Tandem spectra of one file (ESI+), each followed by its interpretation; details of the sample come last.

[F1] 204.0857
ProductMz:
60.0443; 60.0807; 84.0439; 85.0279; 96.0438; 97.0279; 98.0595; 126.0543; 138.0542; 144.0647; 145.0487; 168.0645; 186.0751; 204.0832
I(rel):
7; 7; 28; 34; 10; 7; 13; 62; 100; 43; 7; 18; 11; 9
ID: Neutral formula C8H15NO6 ([M+H-H2O]+); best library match N-acetylglucosamine, SMILES CC(O)=NC1C(O)OC(CO)C(O)C1O. The isomer N-Acetyl-D-Mannosamine (CC(=O)NC(C=O)C(O)C(O)C(O)CO) fits about as well. (Organooxygen compounds). Elutes at 41 s.
Peaks:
  60.0443 C2H6NO+ (C6H8O4 lost)
  84.0439 C4H6NO+ (C4H8O4 lost)
  96.0438 C5H6NO+ (C3H8O4 lost)
  97.0279 C5H5O2+ (C3H9NO3 lost)
  98.0595 C5H8NO+ (C3H6O4 lost)
  126.0543 C6H8NO2+ (C2H6O3 lost)
  138.0542 C7H8NO2+ (CH6O3 lost)
  144.0647 C6H10NO3+ (C2H4O2 lost)
  168.0645 C8H10NO3+ (2 H2O lost)
  186.0751 C8H12NO4+ (H2O lost)
  204.0832 C8H14NO5+ (precursor)

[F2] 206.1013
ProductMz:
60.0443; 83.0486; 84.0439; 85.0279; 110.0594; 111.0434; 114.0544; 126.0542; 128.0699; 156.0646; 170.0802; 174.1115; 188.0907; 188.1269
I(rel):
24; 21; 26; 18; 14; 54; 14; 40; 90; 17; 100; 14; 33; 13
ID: Ion C8H16NO5+, likely [M+H]+ of C8H15NO5; structure open. Elutes at 50 s.
Peaks:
  60.0443 C2H6NO+ (C6H10O4 lost)
  83.0486 C5H7O+ (C3H9NO4 lost)
  84.0439 C4H6NO+ (C4H10O4 lost)
  85.0279 C4H5O2+ (C4H11NO3 lost)
  110.0594 C6H8NO+ (C2H8O4 lost)
  111.0434 C6H7O2+ (C2H9NO3 lost)
  114.0544 C5H8NO2+ (C3H8O3 lost)
  126.0542 C6H8NO2+ (C2H8O3 lost)
  128.0699 C6H10NO2+ (C2H6O3 lost)
  156.0646 C7H10NO3+ (CH6O2 lost)
  170.0802 C8H12NO3+ (2 H2O lost)
  188.0907 C8H14NO4+ (H2O lost)

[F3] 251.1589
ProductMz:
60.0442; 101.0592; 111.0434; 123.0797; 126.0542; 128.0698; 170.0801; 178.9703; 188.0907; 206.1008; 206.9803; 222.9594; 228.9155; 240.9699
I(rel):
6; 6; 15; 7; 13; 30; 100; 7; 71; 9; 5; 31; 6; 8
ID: Ion C10H23N2O5+, likely [M+NH4]+ of C10H19NO5; structure open. Elutes at 50 s.
Peaks:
  60.0442 C2H6NO+ (C8H17NO4 lost)
  101.0592 C5H9O2+ (C5H14N2O3 lost)
  111.0434 C6H7O2+ (C4H16N2O3 lost)
  123.0797 C8H11O+ (C2H12N2O4 lost)
  126.0542 C6H8NO2+ (C4H15NO3 lost)
  128.0698 C6H10NO2+ (C4H13NO3 lost)
  170.0801 C8H12NO3+ (C2H11NO2 lost)
  188.0907 C8H14NO4+ (C2H9NO lost)
  206.1008 C8H16NO5+ (C2H7N lost)

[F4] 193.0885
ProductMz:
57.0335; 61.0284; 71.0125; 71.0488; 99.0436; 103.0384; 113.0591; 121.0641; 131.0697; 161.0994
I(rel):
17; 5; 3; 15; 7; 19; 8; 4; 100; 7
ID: Ion C8H17O3S+, likely [M]+ of C8H17O3S; structure open. Elutes at 55 s.
Peaks:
  57.0335 C3H5O+ (C5H12O2S lost)
  61.0284 C2H5O2+ (C6H12OS lost)
  71.0488 C4H7O+ (C4H10O2S lost)
  99.0436 C5H7O2+ (C3H10OS lost)
  103.0384 C4H7O3+ (C4H10S lost)
  113.0591 C6H9O2+ (C2H8OS lost)
  131.0697 C6H11O3+ (C2H6S lost)
Chance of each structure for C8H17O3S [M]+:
  0.19 COC(=O)CC(O)CC[S+](C)C (in silico)
  0.81 other

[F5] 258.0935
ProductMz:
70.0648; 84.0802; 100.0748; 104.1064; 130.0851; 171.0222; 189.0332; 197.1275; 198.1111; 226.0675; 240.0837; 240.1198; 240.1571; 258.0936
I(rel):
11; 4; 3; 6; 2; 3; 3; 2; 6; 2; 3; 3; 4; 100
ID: The ion is C9H17NNaO6+. Another ion of the same compound would help confirm this. Elutes at 57 s.
Peaks:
  70.0648 C4H8N+ (C5H9NaO6 lost)
  84.0802 C5H10N+ (C4H7NaO6 lost)
  100.0748 C5H10NO+ (C4H7NaO5 lost)
  104.1064 C5H14NO+ (C4H3NaO5 lost)
  130.0851 C6H12NO2+ (C3H5NaO4 lost)
  226.0675 C8H13NNaO5+ (CH4O lost)
  240.0837 C9H15NNaO5+ (H2O lost)
  258.0936 C9H17NNaO6+ (precursor)

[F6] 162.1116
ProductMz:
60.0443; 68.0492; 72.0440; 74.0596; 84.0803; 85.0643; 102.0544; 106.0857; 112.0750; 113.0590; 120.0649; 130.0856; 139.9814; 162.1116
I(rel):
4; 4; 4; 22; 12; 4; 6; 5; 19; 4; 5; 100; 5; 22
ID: The ion is C7H16NO3+. Elutes at 59 s.
Peaks:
  60.0443 C2H6NO+ (C5H10O2 lost)
  74.0596 C3H8NO+ (C4H8O2 lost)
  84.0803 C5H10N+ (C2H6O3 lost)
  85.0643 C5H9O+ (C2H7NO2 lost)
  102.0544 C4H8NO2+ (C3H8O lost)
  106.0857 C4H12NO2+ (C3H4O lost)
  112.0750 C6H10NO+ (CH6O2 lost)
  120.0649 C4H10NO3+ (C3H6 lost)
  130.0856 C6H12NO2+ (CH4O lost)
  162.1116 C7H16NO3+ (precursor)

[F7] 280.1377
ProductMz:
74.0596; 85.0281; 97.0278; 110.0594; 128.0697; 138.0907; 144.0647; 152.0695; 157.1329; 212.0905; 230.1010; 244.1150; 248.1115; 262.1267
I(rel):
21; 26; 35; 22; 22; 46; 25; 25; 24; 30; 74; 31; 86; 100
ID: Ion C11H22NO7+, likely [M+H]+ of C11H21NO7; structure open. Likely class: Organooxygen compounds. Elutes at 61 s.
Peaks:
  74.0596 C3H8NO+
  85.0281 C4H5O2+ (C7H17NO5 lost)
  97.0278 C5H5O2+ (C6H17NO5 lost)
  110.0594 C6H8NO+ (C5H14O6 lost)
  128.0697 C6H10NO2+ (C5H12O5 lost)
  138.0907 C8H12NO+ (C3H10O6 lost)
  144.0647 C6H10NO3+ (C5H12O4 lost)
  152.0695 C8H10NO2+ (C3H12O5 lost)
  212.0905 C10H14NO4+ (CH8O3 lost)
  230.1010 C10H16NO5+ (CH6O2 lost)
  248.1115 C10H18NO6+ (CH4O lost)
  262.1267 C11H20NO6+ (H2O lost)

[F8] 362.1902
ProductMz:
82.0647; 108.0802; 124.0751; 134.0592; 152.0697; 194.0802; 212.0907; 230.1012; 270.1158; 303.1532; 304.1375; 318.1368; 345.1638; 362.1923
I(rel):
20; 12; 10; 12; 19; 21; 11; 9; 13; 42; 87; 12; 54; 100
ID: The ion is C15H28N3O7+. Elutes at 61 s.
Peaks:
  82.0647 C5H8N+
  108.0802 C7H10N+
  124.0751 C7H10NO+
  134.0592 C8H8NO+
  152.0697 C8H10NO2+
  194.0802 C10H12NO3+ (C5H16N2O4 lost)
  212.0907 C10H14NO4+ (C5H14N2O3 lost)
  230.1012 C10H16NO5+ (C5H12N2O2 lost)
  303.1532 C13H23N2O6+ (C2H5NO lost)
  304.1375 C13H22NO7+ (C2H6N2 lost)
  345.1638 C15H25N2O7+ (NH3 lost)
  362.1923 C15H28N3O7+ (precursor)

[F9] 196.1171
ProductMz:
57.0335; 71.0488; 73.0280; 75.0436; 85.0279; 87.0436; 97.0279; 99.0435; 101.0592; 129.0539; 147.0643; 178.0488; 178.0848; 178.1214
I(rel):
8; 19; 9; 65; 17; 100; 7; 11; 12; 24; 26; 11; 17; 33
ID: Ion C7H18NO5+, likely [M+NH4]+ of C7H14O5; structure open. Likely class: Organooxygen compounds. Elutes at 61 s.
Peaks:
  57.0335 C3H5O+ (C4H13NO4 lost)
  71.0488 C4H7O+ (C3H11NO4 lost)
  73.0280 C3H5O2+ (C4H13NO3 lost)
  75.0436 C3H7O2+ (C4H11NO3 lost)
  85.0279 C4H5O2+ (C3H13NO3 lost)
  87.0436 C4H7O2+ (C3H11NO3 lost)
  97.0279 C5H5O2+ (C2H13NO3 lost)
  99.0435 C5H7O2+ (C2H11NO3 lost)
  101.0592 C5H9O2+ (C2H9NO3 lost)
  129.0539 C6H9O3+ (CH9NO2 lost)
  147.0643 C6H11O4+ (CH7NO lost)

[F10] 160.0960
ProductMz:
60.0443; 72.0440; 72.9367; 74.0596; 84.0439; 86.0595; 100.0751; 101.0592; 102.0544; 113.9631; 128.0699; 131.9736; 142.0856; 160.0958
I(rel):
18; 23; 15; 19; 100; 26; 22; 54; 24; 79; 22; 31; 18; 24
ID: The ion is C7H14NO3+. May be an in-source fragment. Elutes at 63 s.
Peaks:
  60.0443 C2H6NO+ (C5H8O2 lost)
  72.0440 C3H6NO+ (C4H8O2 lost)
  74.0596 C3H8NO+ (C4H6O2 lost)
  84.0439 C4H6NO+ (C3H8O2 lost)
  86.0595 C4H8NO+ (C3H6O2 lost)
  100.0751 C5H10NO+ (C2H4O2 lost)
  101.0592 C5H9O2+ (C2H5NO lost)
  102.0544 C4H8NO2+ (C3H6O lost)
  128.0699 C6H10NO2+ (CH4O lost)
  142.0856 C7H12NO2+ (H2O lost)
  160.0958 C7H14NO3+ (precursor)

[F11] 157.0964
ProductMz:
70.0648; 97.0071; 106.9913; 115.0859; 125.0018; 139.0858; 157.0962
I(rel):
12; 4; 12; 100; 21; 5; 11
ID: Ion C7H13N2O2+, likely [M+H]+ of C7H12N2O2; structure open. Elutes at 65 s.
Peaks:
  70.0648 C4H8N+ (C3H5NO2 lost)
  115.0859 C5H11N2O+ (C2H2O lost)
  139.0858 C7H11N2O+ (H2O lost)
  157.0962 C7H13N2O2+ (precursor)

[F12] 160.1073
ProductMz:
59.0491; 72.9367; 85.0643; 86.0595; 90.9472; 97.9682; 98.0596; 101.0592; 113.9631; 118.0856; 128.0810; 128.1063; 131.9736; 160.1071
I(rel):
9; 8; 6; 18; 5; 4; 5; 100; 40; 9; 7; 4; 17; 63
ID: Ion C6H14N3O2+, likely [M+H]+ of C6H13N3O2; structure open. Likely class: Carboxylic acids and derivatives. Elutes at 68 s.
Peaks:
  59.0491 C3H7O+ (C3H7N3O lost)
  85.0643 C5H9O+ (CH5N3O lost)
  86.0595 C4H8NO+ (C2H6N2O lost)
  98.0596 C5H8NO+ (CH6N2O lost)
  101.0592 C5H9O2+ (CH5N3 lost)
  118.0856 C5H12NO2+ (CH2N2 lost)
  128.0810 C5H10N3O+ (CH4O lost)
  160.1071 C6H14N3O2+ (precursor)
Chance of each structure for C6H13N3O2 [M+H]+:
  0.32 Guanidinobutyric acid methyl ester, COC(=O)CCCNC(=N)N
  0.68 other

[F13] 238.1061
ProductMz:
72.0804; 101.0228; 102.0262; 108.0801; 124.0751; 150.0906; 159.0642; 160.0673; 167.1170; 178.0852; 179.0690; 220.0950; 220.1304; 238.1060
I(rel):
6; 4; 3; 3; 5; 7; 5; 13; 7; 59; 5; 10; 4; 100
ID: Ion C12H16NO4+, likely [M+H]+ of C12H15NO4; structure open. Elutes at 71 s.
Peaks:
  72.0804 C4H10N+ (C8H6O4 lost)
  101.0228 C4H5O3+ (C8H11NO lost)
  108.0801 C7H10N+ (C5H6O4 lost)
  124.0751 C7H10NO+ (C5H6O3 lost)
  150.0906 C9H12NO+ (C3H4O3 lost)
  159.0642 C7H11O4+ (C5H5N lost)
  178.0852 C10H12NO2+ (C2H4O2 lost)
  179.0690 C10H11O3+ (C2H5NO lost)
  220.0950 C12H14NO3+ (H2O lost)
  238.1060 C12H16NO4+ (precursor)

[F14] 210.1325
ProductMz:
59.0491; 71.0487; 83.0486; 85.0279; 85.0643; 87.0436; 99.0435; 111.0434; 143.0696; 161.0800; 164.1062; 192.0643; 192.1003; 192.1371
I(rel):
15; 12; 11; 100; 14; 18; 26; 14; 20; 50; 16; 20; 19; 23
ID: Ion C8H20NO5+, likely [M+NH4]+ of C8H16O5; structure open. Likely class: Organooxygen compounds. Elutes at 77 s.
Peaks:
  59.0491 C3H7O+ (C5H13NO4 lost)
  71.0487 C4H7O+ (C4H13NO4 lost)
  83.0486 C5H7O+ (C3H13NO4 lost)
  85.0279 C4H5O2+ (C4H15NO3 lost)
  85.0643 C5H9O+ (C3H11NO4 lost)
  87.0436 C4H7O2+ (C4H13NO3 lost)
  99.0435 C5H7O2+ (C3H13NO3 lost)
  111.0434 C6H7O2+ (C2H13NO3 lost)
  143.0696 C7H11O3+ (CH9NO2 lost)
  161.0800 C7H13O4+ (CH7NO lost)

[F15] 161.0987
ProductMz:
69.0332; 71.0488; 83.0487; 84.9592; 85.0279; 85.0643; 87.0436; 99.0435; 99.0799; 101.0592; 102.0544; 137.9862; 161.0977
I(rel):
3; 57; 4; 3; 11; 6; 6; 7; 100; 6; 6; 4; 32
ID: The ion is C8H17OS+. Elutes at 86 s.
Peaks:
  71.0488 C4H7O+ (C4H10S lost)
  85.0643 C5H9O+ (C3H8S lost)
  99.0799 C6H11O+ (C2H6S lost)
  161.0977 C8H17OS+ (precursor)
Chance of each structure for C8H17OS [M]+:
  0.06 CCCC(=O)CC[S+](C)C (in silico)
  0.04 CC(=O)CCCC[S+](C)C (in silico)
  0.03 CC(C)C(=O)CC[S+](C)C (in silico)
  0.87 other

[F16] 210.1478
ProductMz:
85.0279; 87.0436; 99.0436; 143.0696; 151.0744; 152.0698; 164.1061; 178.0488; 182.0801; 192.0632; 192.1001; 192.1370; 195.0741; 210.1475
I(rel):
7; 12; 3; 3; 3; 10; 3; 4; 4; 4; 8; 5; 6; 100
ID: The ion is C12H20NO2+. Elutes at 88 s.
Peaks:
  85.0279 C4H5O2+ (C8H15N lost)
  87.0436 C4H7O2+ (C8H13N lost)
  99.0436 C5H7O2+ (C7H13N lost)
  151.0744 C9H11O2+ (C3H9N lost)
  152.0698 C8H10NO2+ (C4H10 lost)
  164.1061 C10H14NO+ (C2H6O lost)
  192.1370 C12H18NO+ (H2O lost)
  210.1475 C12H20NO2+ (precursor)

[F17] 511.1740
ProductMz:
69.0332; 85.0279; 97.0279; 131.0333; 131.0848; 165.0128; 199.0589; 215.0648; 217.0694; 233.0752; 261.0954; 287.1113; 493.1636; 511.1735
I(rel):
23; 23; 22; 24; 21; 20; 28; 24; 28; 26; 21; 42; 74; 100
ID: Formula only (level 4): C19H30N2O14, [M+H]+. Elutes at 91 s.
Peaks:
  69.0332 C4H5O+
  85.0279 C4H5O2+
  97.0279 C5H5O2+
  131.0333 C5H7O4+
  131.0848 C10H11+
  165.0128 C3H5N2O6+
  199.0589 C9H11O5+
  215.0648 C8H11N2O5+
  217.0694 C9H13O6+
  233.0752 C8H13N2O6+
  261.0954 C11H17O7+
  287.1113 C13H19O7+
  493.1636 C19H29N2O13+ (H2O lost)
  511.1735 C19H31N2O14+ (precursor)

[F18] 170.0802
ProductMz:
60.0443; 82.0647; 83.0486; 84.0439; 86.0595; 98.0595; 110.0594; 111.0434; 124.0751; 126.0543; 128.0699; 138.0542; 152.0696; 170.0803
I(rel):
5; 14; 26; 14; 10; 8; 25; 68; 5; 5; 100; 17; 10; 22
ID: Level 3: related to the [M+H]+ ion of 2-Acetamidophenol, CC(=O)Nc1ccccc1O, with +H2O (+18.0106 Da). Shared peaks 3, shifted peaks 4. That gives C8H12NO3+. The formula is firmer than the structure. Elutes at 95 s.
Peaks:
  82.0647 C5H8N+ (C3H4O3 lost)
  83.0486 C5H7O+ (C3H5NO2 lost)
  98.0595 C5H8NO+ (C3H4O2 lost)
  110.0594 C6H8NO+ (C2H4O2 lost)
  111.0434 C6H7O2+ (C2H5NO lost)
  128.0699 C6H10NO2+ (C2H2O lost)
  152.0696 C8H10NO2+ (H2O lost)
  170.0803 C8H12NO3+ (precursor)

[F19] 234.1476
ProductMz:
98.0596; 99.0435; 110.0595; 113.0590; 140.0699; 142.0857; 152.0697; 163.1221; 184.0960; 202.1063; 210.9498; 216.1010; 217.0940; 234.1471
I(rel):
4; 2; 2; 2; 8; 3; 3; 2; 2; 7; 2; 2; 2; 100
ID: The ion is C14H20NO2+. Elutes at 110 s.
Peaks:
  98.0596 C5H8NO+ (C9H12O lost)
  99.0435 C5H7O2+ (C9H13N lost)
  110.0595 C6H8NO+ (C8H12O lost)
  113.0590 C6H9O2+ (C8H11N lost)
  140.0699 C7H10NO2+ (C7H10 lost)
  142.0857 C7H12NO2+ (C7H8 lost)
  152.0697 C8H10NO2+ (C6H10 lost)
  234.1471 C14H20NO2+ (precursor)

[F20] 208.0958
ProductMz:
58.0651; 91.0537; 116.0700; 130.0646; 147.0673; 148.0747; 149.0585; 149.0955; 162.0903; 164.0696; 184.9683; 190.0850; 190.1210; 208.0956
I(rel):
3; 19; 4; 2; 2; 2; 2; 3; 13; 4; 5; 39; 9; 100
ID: Ion C11H14NO3+, likely [M+H]+ of C11H13NO3; structure open. Elutes at 115 s.
Peaks:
  58.0651 C3H8N+ (C8H6O3 lost)
  91.0537 C7H7+ (C4H7NO3 lost)
  116.0700 C5H10NO2+ (C6H4O lost)
  130.0646 C9H8N+ (C2H6O3 lost)
  148.0747 C9H10NO+ (C2H4O2 lost)
  149.0585 C9H9O2+ (C2H5NO lost)
  149.0955 C10H13O+ (CHNO2 lost)
  162.0903 C10H12NO+ (CH2O2 lost)
  164.0696 C9H10NO2+ (C2H4O lost)
  190.0850 C11H12NO2+ (H2O lost)
  208.0956 C11H14NO3+ (precursor)

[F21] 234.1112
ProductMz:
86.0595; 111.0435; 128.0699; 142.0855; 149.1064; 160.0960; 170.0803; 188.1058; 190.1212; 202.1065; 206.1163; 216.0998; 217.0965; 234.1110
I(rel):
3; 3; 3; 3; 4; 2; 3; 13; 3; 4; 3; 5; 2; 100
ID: The ion is C13H16NO3+. Elutes at 121 s.
Peaks:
  86.0595 C4H8NO+ (C9H8O2 lost)
  111.0435 C6H7O2+ (C7H9NO lost)
  128.0699 C6H10NO2+ (C7H6O lost)
  142.0855 C7H12NO2+ (C6H4O lost)
  170.0803 C8H12NO3+ (C5H4 lost)
  188.1058 C12H14NO+ (CH2O2 lost)
  190.1212 C12H16NO+ (CO2 lost)
  206.1163 C12H16NO2+ (CO lost)
  216.0998 C13H14NO2+ (H2O lost)
  234.1110 C13H16NO3+ (precursor)

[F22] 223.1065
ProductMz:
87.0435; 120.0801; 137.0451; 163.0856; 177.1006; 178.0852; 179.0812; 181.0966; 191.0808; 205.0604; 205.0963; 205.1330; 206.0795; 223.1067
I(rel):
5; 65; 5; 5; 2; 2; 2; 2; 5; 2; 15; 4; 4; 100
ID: Ion C11H15N2O3+, likely [M+H]+ of C11H14N2O3; structure open. Elutes at 125 s.
Peaks:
  87.0435 C4H7O2+ (C7H8N2O lost)
  120.0801 C8H10N+ (C3H5NO3 lost)
  163.0856 C9H11N2O+ (C2H4O2 lost)
  191.0808 C10H11N2O2+ (CH4O lost)
  205.0963 C11H13N2O2+ (H2O lost)
  206.0795 C11H12NO3+ (NH3 lost)
  223.1067 C11H15N2O3+ (precursor)

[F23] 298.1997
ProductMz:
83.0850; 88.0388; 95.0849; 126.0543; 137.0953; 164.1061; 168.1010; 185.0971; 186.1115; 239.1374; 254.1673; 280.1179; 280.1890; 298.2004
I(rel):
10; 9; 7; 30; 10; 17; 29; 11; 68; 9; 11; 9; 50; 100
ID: The ion is C16H28NO4+. Elutes at 126 s.
Peaks:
  83.0850 C6H11+
  88.0388 C3H6NO2+
  95.0849 C7H11+
  126.0543 C6H8NO2+ (C10H20O2 lost)
  137.0953 C9H13O+ (C7H15NO3 lost)
  164.1061 C10H14NO+ (C6H14O3 lost)
  168.1010 C9H14NO2+ (C7H14O2 lost)
  186.1115 C9H16NO3+ (C7H12O lost)
  280.1890 C16H26NO3+ (H2O lost)
  298.2004 C16H28NO4+ (precursor)

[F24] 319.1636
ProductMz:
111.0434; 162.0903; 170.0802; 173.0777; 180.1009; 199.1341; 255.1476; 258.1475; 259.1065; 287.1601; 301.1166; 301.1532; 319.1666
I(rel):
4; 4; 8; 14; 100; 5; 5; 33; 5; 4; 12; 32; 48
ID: Ion C17H23N2O4+, likely [M+H]+ of C17H22N2O4; structure open. Likely class: Pyrroles. Elutes at 127 s.
Peaks:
  170.0802 C8H12NO3+ (C9H11NO lost)
  180.1009 C10H14NO2+ (C7H9NO2 lost)
  255.1476 C16H19N2O+ (CH2O2 + H2O lost)
  258.1475 C16H20NO2+ (CH3NO2 lost)
  259.1065 C14H15N2O3+ (C3H8O lost)
  301.1532 C17H21N2O3+ (H2O lost)
  319.1666 C17H23N2O4+ (precursor)
Chance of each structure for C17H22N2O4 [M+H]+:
  0.15 Cc1c(C(=O)O)[nH]c(C(C)(C)c2[nH]c(C(=O)O)c(C)c2C)c1C
  0.85 other

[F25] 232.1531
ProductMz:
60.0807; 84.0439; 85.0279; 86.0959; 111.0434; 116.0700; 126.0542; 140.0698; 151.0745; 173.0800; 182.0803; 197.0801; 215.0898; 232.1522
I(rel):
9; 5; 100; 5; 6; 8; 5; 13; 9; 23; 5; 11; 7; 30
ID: Fragments are those of a acylcarnitine. Mass fits CAR 4:0, C11H21NO4, as [M+H]+. Elutes at 133 s.
Peaks:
  60.0807 C3H10N+ (C8H12O4 lost)
  84.0439 C4H6NO+ (C7H16O3 lost)
  85.0279 C4H5O2+ (C7H17NO2 lost)
  86.0959 C5H12N+ (C6H10O4 lost)
  111.0434 C6H7O2+ (C5H15NO2 lost)
  116.0700 C5H10NO2+ (C6H12O2 lost)
  126.0542 C6H8NO2+ (C5H14O2 lost)
  151.0745 C9H11O2+ (C2H11NO2 lost)
  173.0800 C8H13O4+ (C3H9N lost)
  232.1522 C11H22NO4+ (precursor)

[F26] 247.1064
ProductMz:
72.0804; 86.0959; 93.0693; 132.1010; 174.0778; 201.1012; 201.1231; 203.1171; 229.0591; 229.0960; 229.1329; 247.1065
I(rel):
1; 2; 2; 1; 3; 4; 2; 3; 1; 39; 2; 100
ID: The ion is C13H15N2O3+. Elutes at 136 s.
Peaks:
  93.0693 C7H9+ (C6H6N2O3 lost)
  201.1012 C12H13N2O+ (CH2O2 lost)
  203.1171 C12H15N2O+ (CO2 lost)
  229.0960 C13H13N2O2+ (H2O lost)
  247.1065 C13H15N2O3+ (precursor)

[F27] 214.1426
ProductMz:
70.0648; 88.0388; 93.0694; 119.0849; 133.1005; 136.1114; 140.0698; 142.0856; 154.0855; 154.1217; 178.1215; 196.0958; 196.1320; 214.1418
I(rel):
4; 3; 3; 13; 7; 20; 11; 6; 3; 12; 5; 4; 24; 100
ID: The ion is C11H20NO3+. Elutes at 138 s.
Peaks:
  70.0648 C4H8N+ (C7H12O3 lost)
  88.0388 C3H6NO2+ (C8H14O lost)
  93.0694 C7H9+ (C4H11NO3 lost)
  119.0849 C9H11+ (C2H9NO3 lost)
  133.1005 C10H13+ (CH7NO3 lost)
  136.1114 C9H14N+ (C2H6O3 lost)
  140.0698 C7H10NO2+ (C4H10O lost)
  142.0856 C7H12NO2+ (C4H8O lost)
  154.0855 C8H12NO2+ (C3H8O lost)
  154.1217 C9H16NO+ (C2H4O2 lost)
  178.1215 C11H16NO+ (2 H2O lost)
  196.1320 C11H18NO2+ (H2O lost)
  214.1418 C11H20NO3+ (precursor)

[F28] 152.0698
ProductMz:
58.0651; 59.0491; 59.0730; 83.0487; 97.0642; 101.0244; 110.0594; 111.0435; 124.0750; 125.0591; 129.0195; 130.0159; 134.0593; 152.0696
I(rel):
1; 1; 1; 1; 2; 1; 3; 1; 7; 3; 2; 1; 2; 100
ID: The ion is C8H10NO2+. May be an in-source fragment. Elutes at 138 s.
Peaks:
  59.0491 C3H7O+ (C5H3NO lost)
  83.0487 C5H7O+ (C3H3NO lost)
  97.0642 C6H9O+ (C2HNO lost)
  110.0594 C6H8NO+ (C2H2O lost)
  111.0435 C6H7O2+ (C2H3N lost)
  124.0750 C7H10NO+ (CO lost)
  125.0591 C7H9O2+ (HCN lost)
  134.0593 C8H8NO+ (H2O lost)
  152.0696 C8H10NO2+ (precursor)

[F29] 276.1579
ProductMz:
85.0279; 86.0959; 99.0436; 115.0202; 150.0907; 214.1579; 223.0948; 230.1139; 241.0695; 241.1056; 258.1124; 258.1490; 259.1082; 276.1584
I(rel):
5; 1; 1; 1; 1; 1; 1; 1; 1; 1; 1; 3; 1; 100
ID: The ion is C16H22NO3+. Elutes at 139 s.
Peaks:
  85.0279 C4H5O2+ (C12H17NO lost)
  86.0959 C5H12N+ (C11H10O3 lost)
  99.0436 C5H7O2+ (C11H15NO lost)
  150.0907 C9H12NO+ (C7H10O2 lost)
  214.1579 C15H20N+ (CH2O3 lost)
  276.1584 C16H22NO3+ (precursor)

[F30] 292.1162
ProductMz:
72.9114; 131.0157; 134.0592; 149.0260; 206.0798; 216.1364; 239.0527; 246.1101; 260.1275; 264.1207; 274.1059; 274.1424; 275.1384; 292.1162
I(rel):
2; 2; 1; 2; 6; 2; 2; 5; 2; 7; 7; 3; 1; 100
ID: The ion is C15H18NO5+. Elutes at 142 s.
Peaks:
  134.0592 C8H8NO+ (C7H10O4 lost)
  206.0798 C11H12NO3+ (C4H6O2 lost)
  264.1207 C14H18NO4+ (CO lost)
  274.1059 C15H16NO4+ (H2O lost)
  292.1162 C15H18NO5+ (precursor)

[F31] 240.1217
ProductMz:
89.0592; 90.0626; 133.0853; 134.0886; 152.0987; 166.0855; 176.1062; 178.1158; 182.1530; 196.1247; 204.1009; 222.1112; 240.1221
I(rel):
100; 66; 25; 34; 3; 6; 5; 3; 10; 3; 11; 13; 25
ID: Ion C12H18NO4+, likely [M+H]+ of C12H17NO4; structure open. Elutes at 143 s.
Peaks:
  89.0592 C4H9O2+ (C8H9NO2 lost)
  133.0853 C6H13O3+ (C6H5NO lost)
  166.0855 C9H12NO2+ (C3H6O2 lost)
  176.1062 C11H14NO+ (CH2O2 + H2O lost)
  204.1009 C12H14NO2+ (2 H2O lost)
  222.1112 C12H16NO3+ (H2O lost)
  240.1221 C12H18NO4+ (precursor)

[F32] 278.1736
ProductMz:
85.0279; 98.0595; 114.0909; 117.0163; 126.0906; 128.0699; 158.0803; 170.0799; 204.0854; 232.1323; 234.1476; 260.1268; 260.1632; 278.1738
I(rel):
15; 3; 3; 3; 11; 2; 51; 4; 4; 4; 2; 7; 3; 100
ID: Best ion formula, uncertain: C16H24NO3+. Elutes at 144 s.
Peaks:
  85.0279 C4H5O2+ (C12H19NO lost)
  98.0595 C5H8NO+ (C11H16O2 lost)
  114.0909 C6H12NO+ (C10H12O2 lost)
  126.0906 C7H12NO+ (C9H12O2 lost)
  128.0699 C6H10NO2+ (C10H14O lost)
  158.0803 C7H12NO3+ (C9H12 lost)
  170.0799 C8H12NO3+ (C8H12 lost)
  232.1323 C14H18NO2+ (C2H6O lost)
  234.1476 C14H20NO2+ (C2H4O lost)
  260.1632 C16H22NO2+ (H2O lost)
  278.1738 C16H24NO3+ (precursor)

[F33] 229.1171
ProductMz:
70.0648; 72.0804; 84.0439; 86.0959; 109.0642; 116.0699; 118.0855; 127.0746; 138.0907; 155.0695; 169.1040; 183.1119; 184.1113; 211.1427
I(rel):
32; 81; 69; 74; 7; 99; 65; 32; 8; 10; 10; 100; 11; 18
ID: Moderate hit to Pyroglutamylvaline, CC(C)C(NC(=O)C1CCC(=O)N1)C(=O)O; C10H16N2O4 as [M+H]+. The formula is firmer than the structure. Compound class: Carboxylic acids and derivatives. Elutes at 147 s.
Peaks:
  70.0648 C4H8N+ (C6H9NO4 lost)
  72.0804 C4H10N+ (C6H7NO4 lost)
  84.0439 C4H6NO+ (C6H11NO3 lost)
  86.0959 C5H12N+ (C5H5NO4 lost)
  116.0699 C5H10NO2+ (C5H7NO2 lost)
  118.0855 C5H12NO2+ (C5H5NO2 lost)
  138.0907 C8H12NO+ (C2H5NO3 lost)
  183.1119 C9H15N2O2+ (CH2O2 lost)

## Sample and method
Source given for the study: environmental samples
Run details: material: algae extract 45% in marine DOM; method: laboratory 30; extract: PPL solid-phase extraction
Dataset: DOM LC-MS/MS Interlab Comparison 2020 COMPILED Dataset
